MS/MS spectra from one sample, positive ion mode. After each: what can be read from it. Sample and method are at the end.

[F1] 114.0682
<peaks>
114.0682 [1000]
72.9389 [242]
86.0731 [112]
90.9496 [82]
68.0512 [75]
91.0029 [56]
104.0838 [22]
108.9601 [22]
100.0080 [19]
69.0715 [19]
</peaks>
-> Unassigned. Retention 9.2 min.

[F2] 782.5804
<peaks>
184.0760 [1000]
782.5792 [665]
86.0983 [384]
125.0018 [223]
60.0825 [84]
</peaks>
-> Not annotated. Retention 6.8 min.

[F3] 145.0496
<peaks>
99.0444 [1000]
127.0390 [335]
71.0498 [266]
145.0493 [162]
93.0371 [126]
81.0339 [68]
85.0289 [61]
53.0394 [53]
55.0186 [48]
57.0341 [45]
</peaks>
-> Ion formula C6H9O4+; adduct and structure open. Retention 4.6 min.
Peaks:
- 53.0394 = C4H5+ (C2H4O4 lost)
- 55.0186 = C3H3O+ (C3H6O3 lost)
- 57.0341 = C3H5O+ (C3H4O3 lost)
- 71.0498 = C4H7O+ (C2H2O3 lost)
- 81.0339 = C5H5O+ (CH2O2 + H2O lost)
- 85.0289 = C4H5O2+ (C2H4O2 lost)
- 99.0444 = C5H7O2+ (CH2O2 lost)
- 127.0390 = C6H7O3+ (H2O lost)
- 145.0493 = C6H9O4+ precursor

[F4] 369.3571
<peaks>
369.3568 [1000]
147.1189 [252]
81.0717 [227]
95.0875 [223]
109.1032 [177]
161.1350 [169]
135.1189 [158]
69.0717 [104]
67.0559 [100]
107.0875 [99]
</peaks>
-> No annotation. Retention 8.2 min.

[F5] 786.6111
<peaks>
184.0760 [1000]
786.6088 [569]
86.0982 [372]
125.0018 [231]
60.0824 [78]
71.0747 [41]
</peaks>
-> No confident match or formula. Retention 8.6 min.

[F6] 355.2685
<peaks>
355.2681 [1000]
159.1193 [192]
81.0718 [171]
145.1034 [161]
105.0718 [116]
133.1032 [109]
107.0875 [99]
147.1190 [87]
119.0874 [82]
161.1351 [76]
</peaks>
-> Unknown. Retention 7.5 min.

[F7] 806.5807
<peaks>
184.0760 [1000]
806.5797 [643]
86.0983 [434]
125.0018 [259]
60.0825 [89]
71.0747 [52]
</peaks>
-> Ion formula C45H86KNO6P+; adduct and structure open. This ion alone may not settle the call. Retention 9.1 min.
Peaks:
- 184.0760 = C12H10NO+
- 806.5797 = C45H86KNO6P+ precursor

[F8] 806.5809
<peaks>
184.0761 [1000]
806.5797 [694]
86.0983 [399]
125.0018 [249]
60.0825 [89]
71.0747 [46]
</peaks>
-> Ion formula C45H86KNO6P+; adduct and structure open. This ion alone may not settle the call. Retention 9.2 min.
Peaks:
- 184.0761 = C12H10NO+
- 806.5797 = C45H86KNO6P+ precursor

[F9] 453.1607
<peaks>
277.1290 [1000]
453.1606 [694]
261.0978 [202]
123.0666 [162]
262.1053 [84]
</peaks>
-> Ion C19H25N4O9+, likely [M+H]+ of C19H24N4O9; structure open. Class: Organooxygen compounds. Retention 4.6 min.
Peaks:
- 123.0666 = C5H7N4+
- 277.1290 = C12H21O7+
- 453.1606 = C19H25N4O9+ precursor

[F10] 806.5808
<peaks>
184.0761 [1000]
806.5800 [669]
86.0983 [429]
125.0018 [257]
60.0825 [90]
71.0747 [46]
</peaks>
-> Ion formula C45H86KNO6P+; adduct and structure open. This ion alone may not settle the call. Retention 8.9 min.
Peaks:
- 184.0761 = C12H10NO+
- 806.5800 = C45H86KNO6P+ precursor

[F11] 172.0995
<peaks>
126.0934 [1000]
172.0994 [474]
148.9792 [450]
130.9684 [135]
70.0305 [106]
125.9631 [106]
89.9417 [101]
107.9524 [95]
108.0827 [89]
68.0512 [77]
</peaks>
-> No annotation. Retention 5.1 min.

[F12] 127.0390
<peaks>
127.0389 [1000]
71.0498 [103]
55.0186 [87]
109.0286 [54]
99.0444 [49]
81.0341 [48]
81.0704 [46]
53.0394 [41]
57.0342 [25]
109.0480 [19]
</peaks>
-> Ion formula C6H7O3+; adduct and structure open. Retention 4.7 min.
Peaks:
- 53.0394 = C4H5+ (C2H2O3 lost)
- 55.0186 = C3H3O+ (C3H4O2 lost)
- 57.0342 = C3H5O+ (C3H2O2 lost)
- 71.0498 = C4H7O+ (C2O2 lost)
- 81.0341 = C5H5O+ (CH2O2 lost)
- 99.0444 = C5H7O2+ (CO lost)
- 109.0286 = C6H5O2+ (H2O lost)
- 127.0389 = C6H7O3+ precursor

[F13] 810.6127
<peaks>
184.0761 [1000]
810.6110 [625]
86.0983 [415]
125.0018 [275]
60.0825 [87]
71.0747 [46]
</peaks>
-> Unassigned. Retention 9.0 min.

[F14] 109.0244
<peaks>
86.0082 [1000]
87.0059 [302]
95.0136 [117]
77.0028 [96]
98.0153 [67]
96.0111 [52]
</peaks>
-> No confident match or formula. Retention 9.1 min.

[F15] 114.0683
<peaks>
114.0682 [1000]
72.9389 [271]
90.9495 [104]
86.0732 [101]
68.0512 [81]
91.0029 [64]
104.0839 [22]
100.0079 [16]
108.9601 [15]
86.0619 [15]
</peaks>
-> Unassigned. Retention 9.1 min.

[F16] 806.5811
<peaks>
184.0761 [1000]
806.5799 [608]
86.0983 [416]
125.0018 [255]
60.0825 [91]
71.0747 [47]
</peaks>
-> Ion formula C45H86KNO6P+; adduct and structure open. This ion alone may not settle the call. Retention 9.5 min.
Peaks:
- 184.0761 = C12H10NO+
- 806.5799 = C45H86KNO6P+ precursor

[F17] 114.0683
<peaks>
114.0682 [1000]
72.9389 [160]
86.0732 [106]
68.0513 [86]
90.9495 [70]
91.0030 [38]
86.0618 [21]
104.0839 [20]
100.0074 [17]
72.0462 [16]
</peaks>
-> No annotation. Retention 8.1 min.

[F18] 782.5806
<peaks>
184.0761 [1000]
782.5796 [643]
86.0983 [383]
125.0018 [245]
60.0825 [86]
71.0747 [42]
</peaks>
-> Not annotated. Retention 8.7 min.

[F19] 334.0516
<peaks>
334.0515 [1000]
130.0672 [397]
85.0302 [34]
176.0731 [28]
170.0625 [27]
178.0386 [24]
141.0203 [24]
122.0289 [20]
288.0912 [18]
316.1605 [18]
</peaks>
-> No annotation. Retention 5.3 min.

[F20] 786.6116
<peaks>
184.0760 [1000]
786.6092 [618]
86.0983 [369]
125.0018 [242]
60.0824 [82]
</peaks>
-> No annotation. Retention 9.0 min.

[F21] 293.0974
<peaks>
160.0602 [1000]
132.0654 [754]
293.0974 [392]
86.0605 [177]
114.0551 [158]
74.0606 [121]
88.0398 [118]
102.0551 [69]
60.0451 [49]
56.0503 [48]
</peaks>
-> Level 2: EDTA | C10H16N2O8 | [M+H]+ | O=C(O)CN(CCN(CC(=O)O)CC(=O)O)CC(=O)O. Class: Organic acids and derivatives > Carboxylic acids and derivatives. Retention 4.6 min.
Peaks:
- 56.0503 = C3H6N+
- 60.0451 = C2H6NO+
- 74.0606 = C3H8NO+
- 86.0605 = C4H8NO+
- 88.0398 = C3H6NO2+
- 102.0551 = C4H8NO2+
- 114.0551 = C5H8NO2+
- 132.0654 = C5H10NO3+
- 160.0602 = C6H10NO4+ (*CCN(CC(=O)O)CC(=O)O)
- 293.0974 = C10H17N2O8+ precursor

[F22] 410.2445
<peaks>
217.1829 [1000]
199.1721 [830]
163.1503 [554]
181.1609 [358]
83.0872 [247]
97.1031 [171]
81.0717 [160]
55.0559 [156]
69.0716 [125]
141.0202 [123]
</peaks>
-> Unknown. Retention 6.6 min.

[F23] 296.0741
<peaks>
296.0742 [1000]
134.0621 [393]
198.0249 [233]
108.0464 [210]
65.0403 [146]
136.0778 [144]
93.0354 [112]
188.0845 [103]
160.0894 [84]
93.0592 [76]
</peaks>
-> No confident match or formula. Retention 5.3 min.

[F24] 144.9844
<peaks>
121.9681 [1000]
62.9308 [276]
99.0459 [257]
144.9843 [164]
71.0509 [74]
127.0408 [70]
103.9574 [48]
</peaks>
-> No annotation. Retention 8.6 min.

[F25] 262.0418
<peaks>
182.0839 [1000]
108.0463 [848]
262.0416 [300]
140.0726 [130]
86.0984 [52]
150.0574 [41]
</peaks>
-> Unassigned. Retention 4.9 min.

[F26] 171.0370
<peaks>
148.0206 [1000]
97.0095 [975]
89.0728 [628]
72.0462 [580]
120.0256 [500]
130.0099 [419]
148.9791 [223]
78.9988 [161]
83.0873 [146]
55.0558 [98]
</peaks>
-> Unknown. Retention 7.1 min.

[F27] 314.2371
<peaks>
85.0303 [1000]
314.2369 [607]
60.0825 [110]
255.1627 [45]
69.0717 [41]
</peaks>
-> Not annotated. Retention 6.2 min.

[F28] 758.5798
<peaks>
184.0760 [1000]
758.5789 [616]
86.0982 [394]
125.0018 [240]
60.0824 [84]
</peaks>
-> Not annotated. Retention 6.8 min.

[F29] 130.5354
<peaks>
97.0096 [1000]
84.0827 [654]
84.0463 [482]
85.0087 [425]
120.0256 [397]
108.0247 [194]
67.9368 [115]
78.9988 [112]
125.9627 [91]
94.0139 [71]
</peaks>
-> Not annotated. Retention 9.0 min.

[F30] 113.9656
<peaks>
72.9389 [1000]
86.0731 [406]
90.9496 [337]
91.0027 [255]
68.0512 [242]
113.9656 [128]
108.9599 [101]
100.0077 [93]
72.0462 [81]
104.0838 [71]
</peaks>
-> No annotation. Retention 9.1 min.

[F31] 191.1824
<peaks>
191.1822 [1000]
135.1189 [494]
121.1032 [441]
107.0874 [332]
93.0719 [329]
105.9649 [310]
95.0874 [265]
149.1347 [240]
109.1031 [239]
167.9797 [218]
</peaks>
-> Unassigned. Retention 7.2 min.

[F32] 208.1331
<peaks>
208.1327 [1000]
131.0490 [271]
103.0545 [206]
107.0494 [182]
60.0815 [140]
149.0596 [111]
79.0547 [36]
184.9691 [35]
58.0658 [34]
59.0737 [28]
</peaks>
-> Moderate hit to Phenylalanine betaine, C[N+](C)(C)C(Cc1ccccc1)C(=O)[O-]; C12H17NO2 as [M+H]+. The formula is firmer than the structure. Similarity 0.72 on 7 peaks. Retention 4.8 min.
Peaks:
- 58.0658 = C3H8N+
- 60.0815 = C3H10N+
- 79.0547 = C6H7+
- 103.0545 = C8H7+
- 107.0494 = C7H7O+
- 131.0490 = C9H7O+ (C3H11NO lost)
- 208.1327 = C12H18NO2+ precursor

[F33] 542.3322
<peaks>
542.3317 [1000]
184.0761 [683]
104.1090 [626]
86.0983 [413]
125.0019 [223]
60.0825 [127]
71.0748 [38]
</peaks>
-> Unassigned. Retention 9.5 min.

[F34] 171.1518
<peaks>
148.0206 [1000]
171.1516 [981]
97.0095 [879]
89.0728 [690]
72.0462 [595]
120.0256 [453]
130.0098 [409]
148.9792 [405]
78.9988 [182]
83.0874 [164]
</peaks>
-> No annotation. Retention 6.8 min.

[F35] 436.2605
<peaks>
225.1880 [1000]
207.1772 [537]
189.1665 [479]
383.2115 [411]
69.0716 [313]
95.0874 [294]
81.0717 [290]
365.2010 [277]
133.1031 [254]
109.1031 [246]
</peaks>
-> No annotation. Retention 6.6 min.

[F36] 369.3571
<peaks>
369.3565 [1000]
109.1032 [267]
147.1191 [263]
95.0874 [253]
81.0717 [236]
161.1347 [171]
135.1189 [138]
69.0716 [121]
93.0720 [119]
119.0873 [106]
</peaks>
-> Not annotated. Retention 5.8 min.

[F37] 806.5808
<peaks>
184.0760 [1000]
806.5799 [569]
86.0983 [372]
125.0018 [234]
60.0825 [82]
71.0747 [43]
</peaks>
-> Ion formula C45H86KNO6P+; adduct and structure open. This ion alone may not settle the call. Retention 9.6 min.
Peaks:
- 184.0760 = C12H10NO+
- 806.5799 = C45H86KNO6P+ precursor

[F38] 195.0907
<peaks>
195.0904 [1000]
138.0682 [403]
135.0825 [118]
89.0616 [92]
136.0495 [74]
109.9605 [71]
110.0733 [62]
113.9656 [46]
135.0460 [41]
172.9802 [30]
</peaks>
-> No annotation. Retention 6.3 min.

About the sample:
Source: Homo sapiens
Study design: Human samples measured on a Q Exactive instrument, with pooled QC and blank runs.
Method: Q Exactive
Dataset: data grenoble-08-06-2020-blabla
